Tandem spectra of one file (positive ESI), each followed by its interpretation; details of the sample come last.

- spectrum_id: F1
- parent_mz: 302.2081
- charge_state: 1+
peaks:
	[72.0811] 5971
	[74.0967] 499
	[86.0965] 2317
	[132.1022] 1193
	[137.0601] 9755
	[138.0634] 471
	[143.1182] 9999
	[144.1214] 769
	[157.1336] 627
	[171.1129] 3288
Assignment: C14H28N3O4+; most likely C14H27N3O4 as [M+H]+. No structure assigned. RT 126 s.
Peak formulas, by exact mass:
  72.0811 C4H10N+
  74.0967 C4H12N+
  86.0965 C5H12N+
  132.1022 C6H14NO2+
  137.0601 C8H9O2+
  143.1182 C7H15N2O+
  157.1336 C8H17N2O+
  171.1129 C8H15N2O2+
Possible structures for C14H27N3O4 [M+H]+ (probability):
  0.19 Ala-Val-Leu, CC(C)CC(NC(=O)C(NC(=O)C(C)N)C(C)C)C(=O)O
  0.09 Ala-Val-Ile, CCC(C)C(NC(=O)C(NC(=O)C(C)N)C(C)C)C(=O)O
  0.72 other

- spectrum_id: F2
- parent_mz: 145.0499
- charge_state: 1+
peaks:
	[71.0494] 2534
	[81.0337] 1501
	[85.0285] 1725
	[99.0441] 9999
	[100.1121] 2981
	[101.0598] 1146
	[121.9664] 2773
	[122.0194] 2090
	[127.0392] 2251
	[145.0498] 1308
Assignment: Ion formula C6H9O4+; adduct and structure open. RT 126 s.
Peak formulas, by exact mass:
  71.0494 C4H7O+ (C2H2O3 lost)
  81.0337 C5H5O+ (CH2O2 + H2O lost)
  85.0285 C4H5O2+ (C2H4O2 lost)
  99.0441 C5H7O2+ (CH2O2 lost)
  101.0598 C5H9O2+ (CO2 lost)
  127.0392 C6H7O3+ (H2O lost)
  145.0498 C6H9O4+ (precursor)

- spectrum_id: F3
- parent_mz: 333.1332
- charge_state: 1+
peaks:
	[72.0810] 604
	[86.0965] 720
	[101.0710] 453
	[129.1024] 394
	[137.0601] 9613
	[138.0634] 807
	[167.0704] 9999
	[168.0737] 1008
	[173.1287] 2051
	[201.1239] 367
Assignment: Ion formula C18H21O6+; adduct and structure open. RT 128 s.
Peak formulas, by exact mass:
  137.0601 C8H9O2+
  167.0704 C9H11O3+

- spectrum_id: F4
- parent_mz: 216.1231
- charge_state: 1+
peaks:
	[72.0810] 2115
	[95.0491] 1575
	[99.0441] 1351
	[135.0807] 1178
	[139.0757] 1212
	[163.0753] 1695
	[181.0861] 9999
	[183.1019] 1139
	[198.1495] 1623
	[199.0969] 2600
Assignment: Ion formula C10H18NO4+; adduct and structure open. RT 130 s.
Peak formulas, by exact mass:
  95.0491 C6H7O+
  99.0441 C5H7O2+
  135.0807 C9H11O+ (CH7NO3 lost)
  139.0757 C8H11O2+ (C2H7NO2 lost)
  163.0753 C10H11O2+ (2 H2O + NH3 lost)
  181.0861 C10H13O3+ (H2O + NH3 lost)
  199.0969 C10H15O4+ (NH3 lost)

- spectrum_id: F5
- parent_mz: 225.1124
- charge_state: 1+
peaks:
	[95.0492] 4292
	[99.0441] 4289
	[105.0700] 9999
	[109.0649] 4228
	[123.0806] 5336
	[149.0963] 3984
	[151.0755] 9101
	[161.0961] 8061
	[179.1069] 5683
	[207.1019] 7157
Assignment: Ion formula C12H17O4+; adduct and structure open. RT 131 s.
Peak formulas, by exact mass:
  95.0492 C6H7O+
  99.0441 C5H7O2+
  105.0700 C8H9+
  109.0649 C7H9O+
  123.0806 C8H11O+
  149.0963 C10H13O+ (C2H4O3 lost)
  151.0755 C9H11O2+ (C3H6O2 lost)
  161.0961 C11H13O+ (CH2O2 + H2O lost)
  179.1069 C11H15O2+ (CH2O2 lost)
  207.1019 C12H15O3+ (H2O lost)

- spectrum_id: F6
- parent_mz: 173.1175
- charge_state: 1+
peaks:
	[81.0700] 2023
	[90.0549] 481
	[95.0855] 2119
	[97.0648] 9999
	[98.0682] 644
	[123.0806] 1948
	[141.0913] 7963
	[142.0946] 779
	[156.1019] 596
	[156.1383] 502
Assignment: C9H17O3+; most likely C9H16O3 as [M+H]+. No structure assigned. RT 131 s.
Peak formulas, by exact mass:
  81.0700 C6H9+ (C3H8O3 lost)
  95.0855 C7H11+ (C2H6O3 lost)
  97.0648 C6H9O+ (C3H8O2 lost)
  123.0806 C8H11O+ (CH6O2 lost)
  141.0913 C8H13O2+ (CH4O lost)
Possible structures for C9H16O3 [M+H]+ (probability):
  0.11 methyl 3-(oxan-3-yl)propanoate, COC(=O)CCC1CCCOC1
  0.89 other

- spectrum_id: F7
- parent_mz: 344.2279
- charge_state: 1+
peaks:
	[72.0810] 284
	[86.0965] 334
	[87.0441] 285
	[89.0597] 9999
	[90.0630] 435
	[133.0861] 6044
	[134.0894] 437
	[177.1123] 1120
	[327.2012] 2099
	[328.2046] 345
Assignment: heptaethylene glycol, OCCOCCOCCOCCOCCOCCOCCO or a close isomer (C14H30O8, [M+NH4]+). RT 131 s.
Peak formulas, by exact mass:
  89.0597 C4H9O2+
  133.0861 C6H13O3+
  177.1123 C8H17O4+
  327.2012 C14H31O8+ (NH3 lost)
Possible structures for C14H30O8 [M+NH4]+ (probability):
  0.48 heptaethylene glycol, OCCOCCOCCOCCOCCOCCOCCO
  0.52 other

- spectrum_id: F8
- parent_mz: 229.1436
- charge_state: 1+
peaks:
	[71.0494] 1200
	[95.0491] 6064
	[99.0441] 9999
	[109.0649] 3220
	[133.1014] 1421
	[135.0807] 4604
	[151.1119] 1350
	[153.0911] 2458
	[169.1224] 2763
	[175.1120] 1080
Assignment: C12H21O4+; most likely C12H20O4 as [M+H]+. No structure assigned. RT 132 s.
Peak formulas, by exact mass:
  71.0494 C4H7O+
  95.0491 C6H7O+
  99.0441 C5H7O2+
  109.0649 C7H9O+
  133.1014 C10H13+ (C2H8O4 lost)
  135.0807 C9H11O+ (C3H10O3 lost)
  151.1119 C10H15O+ (C2H6O3 lost)
  153.0911 C9H13O2+ (C3H8O2 lost)
  169.1224 C10H17O2+ (C2H4O2 lost)
  175.1120 C12H15O+ (3 H2O lost)

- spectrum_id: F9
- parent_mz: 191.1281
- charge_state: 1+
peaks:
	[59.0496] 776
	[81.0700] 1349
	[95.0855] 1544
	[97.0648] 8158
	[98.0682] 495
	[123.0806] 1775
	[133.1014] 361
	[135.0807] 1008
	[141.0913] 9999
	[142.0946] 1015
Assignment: C9H19O4+; most likely C9H18O4 as [M+H]+. No structure assigned. RT 132 s.
Peak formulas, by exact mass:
  59.0496 C3H7O+
  81.0700 C6H9+
  95.0855 C7H11+ (C2H8O4 lost)
  97.0648 C6H9O+ (C3H10O3 lost)
  123.0806 C8H11O+ (CH8O3 lost)
  141.0913 C8H13O2+ (CH6O2 lost)
Possible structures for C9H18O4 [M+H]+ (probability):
  0.04 2-(methoxymethyl)-4,6-dimethyloxane-3,5-diol, COCC1OC(C)C(O)C(C)C1O
  0.04 methyl (6S)-6,8-dihydroxyoctanoate, COC(=O)CCCCC(O)CCO
  0.04 2-(methoxymethyl)-5,6-dimethyloxane-3,4-diol, COCC1OC(C)C(C)C(O)C1O
  0.88 other

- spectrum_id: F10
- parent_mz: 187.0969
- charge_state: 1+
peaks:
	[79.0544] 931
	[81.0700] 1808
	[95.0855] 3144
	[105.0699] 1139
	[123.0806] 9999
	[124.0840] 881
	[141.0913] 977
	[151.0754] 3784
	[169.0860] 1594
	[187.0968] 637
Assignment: Ion formula C9H15O4+; adduct and structure open. RT 132 s.
Peak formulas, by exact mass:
  79.0544 C6H7+
  81.0700 C6H9+
  95.0855 C7H11+ (C2H4O4 lost)
  105.0699 C8H9+ (CH6O4 lost)
  123.0806 C8H11O+ (CH2O2 + H2O lost)
  141.0913 C8H13O2+ (CH2O2 lost)
  151.0754 C9H11O2+ (2 H2O lost)
  169.0860 C9H13O3+ (H2O lost)
  187.0968 C9H15O4+ (precursor)

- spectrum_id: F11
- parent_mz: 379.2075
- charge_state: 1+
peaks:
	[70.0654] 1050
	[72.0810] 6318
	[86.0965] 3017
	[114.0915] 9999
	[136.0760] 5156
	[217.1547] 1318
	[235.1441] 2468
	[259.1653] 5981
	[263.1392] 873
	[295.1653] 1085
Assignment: C16H31N2O8+; most likely C16H30N2O8 as [M+H]+. No structure assigned. Class: Carboxylic acids and derivatives. RT 134 s.
Peak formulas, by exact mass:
  70.0654 C4H8N+
  72.0810 C4H10N+
  86.0965 C5H12N+
  114.0915 C6H12NO+
  136.0760 C8H10NO+
  217.1547 C10H21N2O3+
  235.1441 C13H19N2O2+
  259.1653 C12H23N2O4+
  263.1392 C14H19N2O3+
  295.1653 C15H23N2O4+ (CH8O4 lost)

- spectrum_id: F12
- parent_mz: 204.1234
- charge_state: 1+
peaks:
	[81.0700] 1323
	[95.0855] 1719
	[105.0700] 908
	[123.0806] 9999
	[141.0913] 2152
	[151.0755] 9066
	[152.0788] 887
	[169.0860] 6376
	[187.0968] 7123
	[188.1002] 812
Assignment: C9H18NO4+; most likely C9H14O4 as [M+NH4]+. No structure assigned. RT 134 s.
Peak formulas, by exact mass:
  81.0700 C6H9+
  95.0855 C7H11+
  105.0700 C8H9+ (CH9NO4 lost)
  123.0806 C8H11O+ (CH7NO3 lost)
  141.0913 C8H13O2+ (CH5NO2 lost)
  151.0755 C9H11O2+ (2 H2O + NH3 lost)
  169.0860 C9H13O3+ (H2O + NH3 lost)
  187.0968 C9H15O4+ (NH3 lost)

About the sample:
Organism: Homo sapiens
Mass spectrometer: Q Exactive
Study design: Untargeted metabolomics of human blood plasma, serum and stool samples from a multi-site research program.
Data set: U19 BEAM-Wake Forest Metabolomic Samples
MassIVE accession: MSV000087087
